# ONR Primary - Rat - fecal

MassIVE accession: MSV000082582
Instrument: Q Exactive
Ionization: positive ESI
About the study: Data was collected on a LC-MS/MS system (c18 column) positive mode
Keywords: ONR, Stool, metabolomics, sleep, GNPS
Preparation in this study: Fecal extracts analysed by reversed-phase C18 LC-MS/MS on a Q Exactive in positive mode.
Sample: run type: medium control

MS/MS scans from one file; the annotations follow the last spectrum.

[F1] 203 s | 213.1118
strong (>30%): 81.0700 [C6H9+] 93.0700 [C7H9+] 107.0855 [C8H11+] 121.1010 [C9H13+ loss of C2H4O4] 131.0854 [C10H11+ loss of CH6O4] 149.0962 [C10H13O+ loss of CH2O2 + H2O] 157.1012 177.0912 [C11H13O2+ loss of 2 H2O] 213.1115 [C11H17O4+ (precursor)]
medium (5-30%): 67.0546 [C5H7+] 79.0544 [C6H7+] 83.0857 [C6H11+] 88.0758 97.0649 [C6H9O+] 117.0698 [C9H9+ loss of C2H8O4] 143.0854 159.0804 [C11H11O+ loss of 3 H2O] 167.1068 [C10H15O2+ loss of CH2O2] 171.0816 171.1165 181.0491 195.1012 [C11H15O3+ loss of H2O]
[F2] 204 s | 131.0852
strong (>30%): 131.0855 [C10H11+ (precursor)]
medium (5-30%): 91.0542 [C7H7+ loss of C3H4] 103.0541 [C8H7+ loss of C2H4] 116.0620 [C9H8+•] 129.0698
weak (<5%): 71.9295 72.9374 86.0599 87.0041 88.0041 89.9398 90.9475 92.0576 97.0095 104.0575 107.9502 113.9637 115.0536 [C9H7+ loss of CH4] 125.9609
[F3] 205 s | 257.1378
strong (>30%): 95.0855 [C7H11+] 109.1011 [C8H13+] 119.0855 [C9H11+] 137.0960 [C9H13O+]
medium (5-30%): 57.0339 [C3H5O+] 67.0545 [C5H7+] 69.0338 [C4H5O+] 79.0544 [C6H7+] 81.0701 [C6H9+] 91.0541 [C7H7+] 93.0698 [C7H9+] 99.0439 [C5H7O2+] 145.1009 [C11H13+] 155.1067 [C9H15O2+] 165.0910 [C10H13O2+ loss of C3H8O3] 183.1014 [C10H15O3+ loss of C3H6O2] 197.1166 [C11H17O3+ loss of C2H4O2] 211.1484 217.0811 229.0840 239.1445 239.1799

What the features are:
F1 (213.1118): Likely formula C11H16O4 ([M+H]+, ion C11H17O4+). (p = 0.72)
F2 (131.0852): Composition C10H11+; not identified further.
F3 (257.1378): Composition C13H21O5+; not identified further.
